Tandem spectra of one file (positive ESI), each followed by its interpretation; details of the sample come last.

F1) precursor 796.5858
655.569:100 "C43H75O4+"
184.071:97 "C5H15NO4P+"
796.584:61 "C45H83NO8P+ (precursor)"
656.568:39 "C39H79NO4P+"
657.578:24 "C43H77O4+"
389.299:18
794.621:16
793.484:12
793.518:12
134.113:11
Interpretation: Composition C45H83NO8P+; not identified further. Likely class: Glycerophospholipids. Retention 630 s.

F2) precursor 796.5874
655.566:100 "C43H75O4+"
184.072:74 "C5H15NO4P+"
796.583:63
656.568:62 "C39H79NO4P+"
657.580:24 "C43H77O4+"
658.604:19
358.309:15 "C24H40NO+"
653.560:15 "C40H78O4P+"
123.117:13 "C9H15+"
310.308:12 "C20H40NO+"
Interpretation: Composition C45H83NO8P+; not identified further. Likely class: Glycerophospholipids. Retention 638 s.

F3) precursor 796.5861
655.569:100 "C43H75O4+"
184.074:58 "C5H15NO4P+"
796.588:53 "C45H83NO8P+ (precursor)"
656.570:28
341.309:14
657.584:10 "C43H77O4+"
794.624:9
478.339:9
655.425:9
358.314:8
Interpretation: Composition C45H83NO8P+; not identified further. Likely class: Glycerophospholipids. Retention 639 s.

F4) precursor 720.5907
184.072:100 "C5H15NO4P+"
720.592:54 "C40H83NO7P+ (precursor)"
718.574:7
578.528:5 "C33H73NO4P+"
185.082:5 "C9H13O4+"
577.520:5 "C37H69O4+"
147.118:4
671.375:4
264.265:3
719.087:3
Interpretation: ether phosphatidylcholine; PC O-32:0; C40H82NO7P; [M+H]+. Retention 644 s.

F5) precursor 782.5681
782.569:100 "C42H82NNaO8P+ (precursor)"
184.073:84
146.981:21 "C2H5NaO4P+"
723.492:16 "C39H73NaO8P+"
599.502:12
724.502:6
577.515:6
86.095:5 "C5H12N+"
600.510:5
185.078:4
Interpretation: Composition C42H82NNaO8P+; not identified further. Likely class: Glycerophospholipids. Retention 644 s.

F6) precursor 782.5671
184.073:100
782.564:66 "C42H82NNaO8P+ (precursor)"
146.981:30 "C2H5NaO4P+"
723.493:18 "C39H73NaO8P+"
599.499:15
577.523:9
724.496:7
600.501:5
86.097:5 "C5H12N+"
578.526:3
Interpretation: Composition C42H82NNaO8P+; not identified further. Retention 645 s.

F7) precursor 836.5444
651.534:100
652.538:47
836.542:42 "C46H79NO10P+ (precursor)"
184.073:40
653.549:15 "C43H73O4+"
834.519:7
341.306:7 "C21H41O3+"
207.998:7
782.564:4
834.580:4
Interpretation: [M+H]+ of PS 40:6, C46H78NO10P (rule-based lipid annotation). Only the total of carbons and double bonds is known. Retention 647 s.

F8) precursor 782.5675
184.074:100
782.567:59 "C42H82NNaO8P+ (precursor)"
146.982:26 "C2H5NaO4P+"
599.501:17
723.491:16 "C39H73NaO8P+"
577.522:9
724.498:8
578.519:4
600.498:4
86.096:3
Interpretation: Composition C42H82NNaO8P+; not identified further. Likely class: Glycerophospholipids. Retention 647 s.

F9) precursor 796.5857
655.569:100 "C43H75O4+"
796.594:57
656.565:49
184.070:27
653.557:14
657.586:13 "C43H77O4+"
341.304:10 "C21H41O3+"
794.549:9
793.494:8
139.136:8
Interpretation: Formula only (level 4): ion C45H83NO8P+; adduct uncertain. Retention 655 s.

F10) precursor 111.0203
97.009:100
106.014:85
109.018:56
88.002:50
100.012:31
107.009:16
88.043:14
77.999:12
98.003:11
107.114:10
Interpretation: Not annotated. Retention 662 s.

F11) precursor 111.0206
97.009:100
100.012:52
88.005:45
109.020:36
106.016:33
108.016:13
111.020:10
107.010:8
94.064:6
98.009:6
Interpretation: Not annotated. Retention 672 s.

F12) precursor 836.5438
651.536:100
836.544:51 "C46H79NO10P+ (precursor)"
652.537:43
653.543:21
654.551:9
184.074:8
131.086:7 "C10H11+"
207.999:7 "C5H7NO6P+"
834.505:7
341.308:5
Interpretation: Level 3: PS 40:6 | C46H78NO10P | [M+H]+. Retention 713 s.

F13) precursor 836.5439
651.535:100
652.538:39
836.545:22 "C46H79NO10P+ (precursor)"
653.545:16
184.072:12
341.302:9 "C21H41O3+"
654.556:6
207.993:6
385.277:5
649.523:5
Interpretation: [M+H]+ of PS 40:6, C46H78NO10P (rule-based lipid annotation). Retention 715 s.

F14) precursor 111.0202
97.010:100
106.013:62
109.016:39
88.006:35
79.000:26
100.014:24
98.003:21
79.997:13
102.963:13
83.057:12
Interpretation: Unassigned. Retention 716 s.

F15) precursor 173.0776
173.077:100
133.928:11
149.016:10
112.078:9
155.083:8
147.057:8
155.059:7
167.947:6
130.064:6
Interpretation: Unknown. Retention 725 s.

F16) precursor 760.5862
184.073:100 "C5H15NO4P+"
760.586:40 "C42H83NO8P+ (precursor)"
185.076:8
577.521:5
124.999:4
757.551:2
Interpretation: phosphatidylcholine; PC 34:1; C42H82NO8P; [M+H]+. Retention 733 s.

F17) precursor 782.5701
184.073:100
782.572:40 "C42H82NNaO8P+ (precursor)"
146.980:26
779.515:13
599.497:11
389.304:10
723.494:8 "C39H73NaO8P+"
577.509:7
207.997:7 "C3H8NNaO6P+"
265.252:7
Interpretation: Composition C42H82NNaO8P+; not identified further. Likely class: Glycerophospholipids. Retention 748 s.

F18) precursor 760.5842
184.073:100 "C5H15NO4P+"
760.585:17 "C42H83NO8P+ (precursor)"
577.511:5
185.076:4
125.000:4
757.548:4
757.479:3
101.069:3
Interpretation: Level 3: PC 34:1 | C42H82NO8P | [M+H]+. Retention 763 s.

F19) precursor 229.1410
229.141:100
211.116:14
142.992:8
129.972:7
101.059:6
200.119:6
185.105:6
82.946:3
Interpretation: Unassigned. Retention 768 s.

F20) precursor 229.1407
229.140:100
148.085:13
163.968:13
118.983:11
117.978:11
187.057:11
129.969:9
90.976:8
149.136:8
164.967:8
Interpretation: Not annotated. Retention 777 s.

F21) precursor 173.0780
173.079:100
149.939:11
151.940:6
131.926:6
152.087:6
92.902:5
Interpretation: No annotation. Retention 785 s.

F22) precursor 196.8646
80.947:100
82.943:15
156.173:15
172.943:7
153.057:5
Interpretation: Not annotated. Retention 792 s.

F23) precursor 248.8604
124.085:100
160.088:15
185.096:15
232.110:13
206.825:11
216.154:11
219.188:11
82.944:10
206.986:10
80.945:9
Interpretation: Unknown. Retention 792 s.

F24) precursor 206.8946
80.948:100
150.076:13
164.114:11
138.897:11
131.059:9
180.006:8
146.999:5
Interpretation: No confident match or formula. Retention 797 s.

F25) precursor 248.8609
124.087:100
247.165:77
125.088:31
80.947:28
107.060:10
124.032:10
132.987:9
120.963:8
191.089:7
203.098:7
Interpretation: No annotation. Retention 812 s.

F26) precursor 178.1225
178.122:100 "C11H16NO+ (precursor)"
119.048:22 "C8H7O+"
91.053:5 "C7H7+"
163.132:2
137.075:2
134.055:1
Interpretation: Composition C11H16NO+; not identified further. Retention 880 s.

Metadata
Instrument: maXis
Run type: blank
Title: CalTech murine model autism study
Repository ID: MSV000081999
